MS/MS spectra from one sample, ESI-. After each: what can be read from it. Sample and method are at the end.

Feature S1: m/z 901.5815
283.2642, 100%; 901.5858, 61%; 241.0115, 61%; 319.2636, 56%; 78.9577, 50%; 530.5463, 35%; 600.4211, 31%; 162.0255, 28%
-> Lipid: PI 18:0_21:3 (C48H87O13P, [M-H]-). It comes off at 3.1 min. Collision energy 32.5.
Fragment ions: 901.5858: C48H86O13P- precursor; 319.2636: C21H35O2-; 283.2642: C18H35O2-; 241.0115: C6H10O8P-

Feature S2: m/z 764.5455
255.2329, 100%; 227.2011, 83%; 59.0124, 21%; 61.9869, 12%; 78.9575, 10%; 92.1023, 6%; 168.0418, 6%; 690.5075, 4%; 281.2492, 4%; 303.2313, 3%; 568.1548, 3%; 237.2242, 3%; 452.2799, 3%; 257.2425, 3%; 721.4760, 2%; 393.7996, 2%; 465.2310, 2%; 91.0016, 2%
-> phosphatidylcholine; PC 14:0_16:0; C38H76NO8P; [M+CH3COO]-. Branching and the place of the chain on the backbone are not determined. It comes off at 3.2 min. Collision energy 32.5.
Fragment ions: 690.5075: C37H73NO8P- (C3H6O2 lost); 281.2492: C18H33O2-; 255.2329: C16H31O2-; 227.2011: C14H27O2-

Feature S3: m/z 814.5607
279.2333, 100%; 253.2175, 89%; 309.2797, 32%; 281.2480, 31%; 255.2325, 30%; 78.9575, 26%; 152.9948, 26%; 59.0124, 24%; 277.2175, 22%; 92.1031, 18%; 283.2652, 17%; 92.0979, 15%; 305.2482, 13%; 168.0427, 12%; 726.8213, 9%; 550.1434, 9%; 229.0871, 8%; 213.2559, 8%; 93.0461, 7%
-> Likely formula C42H78NO8P ([M+CH3COO]-, ion C44H81NO10P-). Class: Glycerophospholipids. It comes off at 3.1 min. Collision energy 32.5.
Fragment ions: 309.2797: C20H37O2-; 305.2482: C20H33O2-; 281.2480: C18H33O2-; 279.2333: C18H31O2-; 277.2175: C18H29O2-; 255.2325: C16H31O2-; 253.2175: C16H29O2-; 229.0871: C14H13O3-; 168.0427: C4H11NO4P-; 152.9948: C3H6O5P-

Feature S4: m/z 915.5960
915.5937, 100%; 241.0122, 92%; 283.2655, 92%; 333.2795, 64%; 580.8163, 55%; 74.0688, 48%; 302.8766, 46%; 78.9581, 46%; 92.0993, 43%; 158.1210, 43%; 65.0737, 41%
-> phosphatidylinositol; PI 18:0_22:3; C49H89O13P; [M-H]-. Double-bond positions are not determined. It comes off at 3.1 min. Collision energy 32.5.
Fragment ions: 915.5937: C49H88O13P- precursor; 333.2795: C22H37O2-; 241.0122: C6H10O8P-; 78.9581: O3P-

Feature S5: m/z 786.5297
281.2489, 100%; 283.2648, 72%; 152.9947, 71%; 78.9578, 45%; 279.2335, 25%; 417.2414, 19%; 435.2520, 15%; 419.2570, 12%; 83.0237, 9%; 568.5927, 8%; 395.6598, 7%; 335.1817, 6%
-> Likely formula C42H78NO10P ([M-H]-, ion C42H77NO10P-). It comes off at 3.1 min. Collision energy 32.5.
Fragment ions: 435.2520: C21H40O7P-; 419.2570: C21H40O6P-; 417.2414: C21H38O6P-; 283.2648: C18H35O2-; 281.2489: C18H33O2-; 279.2335: C18H31O2-; 152.9947: C3H6O5P-

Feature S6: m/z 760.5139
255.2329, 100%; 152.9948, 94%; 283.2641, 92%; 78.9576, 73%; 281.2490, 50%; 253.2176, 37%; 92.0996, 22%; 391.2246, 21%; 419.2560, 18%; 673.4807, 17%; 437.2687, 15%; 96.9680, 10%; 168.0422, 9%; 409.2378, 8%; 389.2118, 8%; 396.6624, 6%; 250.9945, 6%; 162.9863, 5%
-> phosphatidylserine; PS 34:1; C40H76NO10P; [M-H]-. Sum composition; the individual chains are not resolved. It comes off at 3.1 min. Collision energy 32.5.
Fragment ions: 673.4807: C37H70O8P- (C3H5NO2 lost); 437.2687: C24H40NO4P-•; 419.2560: C21H40O6P-; 409.2378: C26H33O4-; 391.2246: C19H36O6P-; 389.2118: C26H29O3-; 283.2641: C18H35O2-; 281.2490: C18H33O2-; 255.2329: C16H31O2-; 253.2176: C16H29O2-; 168.0422: C4H11NO4P-; 152.9948: C3H6O5P-

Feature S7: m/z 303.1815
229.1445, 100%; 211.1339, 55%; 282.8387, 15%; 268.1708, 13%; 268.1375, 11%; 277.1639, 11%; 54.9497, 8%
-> The ion is C15H27O6-. It comes off at 2.3 min. Collision energy 32.5.
Fragment ions: 229.1445: C12H21O4- (C3H6O2 lost); 211.1339: C12H19O3- (C3H8O3 lost)

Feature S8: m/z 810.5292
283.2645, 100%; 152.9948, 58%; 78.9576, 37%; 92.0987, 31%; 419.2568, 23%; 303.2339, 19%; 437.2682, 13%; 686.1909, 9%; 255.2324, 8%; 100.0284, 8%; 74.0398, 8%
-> Likely formula C44H78NO10P ([M-H]-, ion C44H77NO10P-). It comes off at 3.0 min. Collision energy 32.5.
Fragment ions: 419.2568: C21H40O6P-; 283.2645: C18H35O2-; 255.2324: C16H31O2-; 152.9948: C3H6O5P-

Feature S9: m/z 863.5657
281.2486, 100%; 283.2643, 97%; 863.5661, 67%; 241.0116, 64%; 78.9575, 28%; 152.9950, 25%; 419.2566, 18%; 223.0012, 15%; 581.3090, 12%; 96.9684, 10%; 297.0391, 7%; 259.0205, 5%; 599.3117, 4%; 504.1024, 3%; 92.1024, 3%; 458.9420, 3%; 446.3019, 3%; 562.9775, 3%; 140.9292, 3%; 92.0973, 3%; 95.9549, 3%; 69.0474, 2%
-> Level 3: PI 18:0_18:1 | C45H85O13P | [M-H]-. It comes off at 3.1 min. Collision energy 32.5.
Fragment ions: 863.5661: C45H84O13P- precursor; 581.3090: C27H50O11P-; 419.2566: C21H40O6P-; 283.2643: C18H35O2-; 281.2486: C18H33O2-; 241.0116: C6H10O8P-; 223.0012: C6H8O7P-; 152.9950: C3H6O5P-

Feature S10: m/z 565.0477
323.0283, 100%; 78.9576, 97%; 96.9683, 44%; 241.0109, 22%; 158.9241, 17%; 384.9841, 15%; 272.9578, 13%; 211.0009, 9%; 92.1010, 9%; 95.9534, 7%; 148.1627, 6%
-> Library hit: Uridine diphosphate glucose; C15H24N2O17P2; [M-H]-; O=c1ccn(C2OC(COP(=O)(O)OP(=O)(O)OC3OC(CO)C(O)C(O)C3O)C(O)C2O)c(=O)[nH]1. Regioisomers cannot be ruled out by MS2. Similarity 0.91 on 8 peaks. It comes off at 0.2 min. Collision energy 32.5.
Fragment ions: 384.9841: C9H11N2O11P2- (C6H12O6 lost); 323.0283: C9H12N2O9P-; 211.0009: C5H8O7P-

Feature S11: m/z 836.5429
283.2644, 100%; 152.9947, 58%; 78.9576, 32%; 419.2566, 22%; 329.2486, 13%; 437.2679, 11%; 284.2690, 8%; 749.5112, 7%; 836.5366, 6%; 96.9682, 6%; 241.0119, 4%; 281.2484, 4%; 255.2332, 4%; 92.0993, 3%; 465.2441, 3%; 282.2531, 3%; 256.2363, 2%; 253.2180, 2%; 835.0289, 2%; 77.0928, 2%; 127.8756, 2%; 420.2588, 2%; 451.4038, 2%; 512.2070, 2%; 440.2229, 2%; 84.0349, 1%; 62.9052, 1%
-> Lipid: PS 18:0_22:5 (C46H80NO10P, [M-H]-). It comes off at 3.0 min. Collision energy 32.5.
Fragment ions: 836.5366: C46H79NO10P- precursor; 749.5112: C43H74O8P- (C3H5NO2 lost); 437.2679: C21H42O7P-; 419.2566: C21H40O6P-; 329.2486: C22H33O2-; 283.2644: C18H35O2-; 241.0119: C6H10O8P-; 152.9947: C3H6O5P-

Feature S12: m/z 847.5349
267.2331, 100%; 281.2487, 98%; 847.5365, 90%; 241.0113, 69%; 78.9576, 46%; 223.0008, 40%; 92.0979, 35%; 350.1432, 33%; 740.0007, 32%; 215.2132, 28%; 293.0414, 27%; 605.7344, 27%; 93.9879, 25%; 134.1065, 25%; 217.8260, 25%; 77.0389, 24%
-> [M-H]- of PI 17:1_18:1, C44H81O13P (rule-based lipid annotation). It comes off at 3.0 min. Collision energy 32.5.
Fragment ions: 847.5365: C44H80O13P- precursor; 281.2487: C18H33O2-; 267.2331: C17H31O2-; 241.0113: C6H10O8P-; 223.0008: C6H8O7P-; 77.0389: C6H5-

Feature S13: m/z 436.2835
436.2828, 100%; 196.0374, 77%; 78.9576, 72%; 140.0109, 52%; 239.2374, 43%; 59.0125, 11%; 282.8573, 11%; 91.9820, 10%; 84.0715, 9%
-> The ion is C21H43NO6P-. Class: Glycerophospholipids. It comes off at 2.3 min. Collision energy 32.5.
Fragment ions: 436.2828: C21H43NO6P- precursor; 239.2374: C16H31O- (C5H12NO5P lost); 196.0374: C5H11NO5P-; 140.0109: C2H7NO4P-

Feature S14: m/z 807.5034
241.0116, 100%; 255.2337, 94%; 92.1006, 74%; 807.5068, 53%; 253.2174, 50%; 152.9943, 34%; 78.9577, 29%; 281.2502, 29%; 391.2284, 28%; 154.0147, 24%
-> Level 3: PI 16:0_16:1 | C41H77O13P | [M-H]-. Chain lengths come from the fragments; sn-positions and double-bond positions are open. It comes off at 2.9 min. Collision energy 32.5.
Fragment ions: 807.5068: C41H76O13P- precursor; 391.2284: C26H31O3-; 255.2337: C16H31O2-; 253.2174: C16H29O2-; 241.0116: C6H10O8P-

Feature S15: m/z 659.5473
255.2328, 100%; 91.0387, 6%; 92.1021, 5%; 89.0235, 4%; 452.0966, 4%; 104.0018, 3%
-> The ion is C38H75O8-. It comes off at 2.5 min. Collision energy 32.5.
Fragment ions: 255.2328: C16H31O2-; 89.0235: C3H5O3-

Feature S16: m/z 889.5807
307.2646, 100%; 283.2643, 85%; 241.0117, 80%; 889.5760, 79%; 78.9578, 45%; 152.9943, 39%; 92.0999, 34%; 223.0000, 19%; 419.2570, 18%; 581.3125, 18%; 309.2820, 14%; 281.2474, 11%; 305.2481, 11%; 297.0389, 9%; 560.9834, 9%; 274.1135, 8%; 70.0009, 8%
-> PI 18:0_20:2, C47H87O13P, [M-H]-; phosphatidylinositol by its class-specific fragments. Double-bond positions are not determined. It comes off at 3.1 min. Collision energy 32.5.
Fragment ions: 889.5760: C47H86O13P- precursor; 419.2570: C21H40O6P-; 307.2646: C20H35O2-; 305.2481: C20H33O2-; 283.2643: C18H35O2-; 281.2474: C18H33O2-; 241.0117: C6H10O8P-

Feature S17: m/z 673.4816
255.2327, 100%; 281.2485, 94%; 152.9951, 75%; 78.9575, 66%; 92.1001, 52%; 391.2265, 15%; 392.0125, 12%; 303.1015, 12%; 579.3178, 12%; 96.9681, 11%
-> Lipid: PA 16:0_18:1 (C37H71O8P, [M-H]-). It comes off at 3.1 min. Collision energy 32.5.
Fragment ions: 281.2485: C18H33O2-; 255.2327: C16H31O2-; 152.9951: C3H6O5P-

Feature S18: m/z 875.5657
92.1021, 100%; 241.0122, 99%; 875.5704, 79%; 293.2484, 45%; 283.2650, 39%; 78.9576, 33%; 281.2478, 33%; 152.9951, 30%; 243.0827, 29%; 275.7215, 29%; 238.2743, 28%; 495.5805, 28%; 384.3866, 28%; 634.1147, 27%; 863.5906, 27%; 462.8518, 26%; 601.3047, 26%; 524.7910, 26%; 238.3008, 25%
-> Lipid: PI 18:0_19:2 (C46H85O13P, [M-H]-). Double-bond positions are not determined. It comes off at 3.1 min. Collision energy 32.5.
Fragment ions: 875.5704: C46H84O13P- precursor; 293.2484: C19H33O2-; 281.2478: C18H33O2-; 241.0122: C6H10O8P-; 152.9951: C3H6O5P-

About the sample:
Sample origin: Homo sapiens
Instrument: Thermo Q Exactive Orbitrap
Extract: methanol
Strain: A375
Material: melanoma cells
Method: negative ion mode, C18 reversed phase
Sample: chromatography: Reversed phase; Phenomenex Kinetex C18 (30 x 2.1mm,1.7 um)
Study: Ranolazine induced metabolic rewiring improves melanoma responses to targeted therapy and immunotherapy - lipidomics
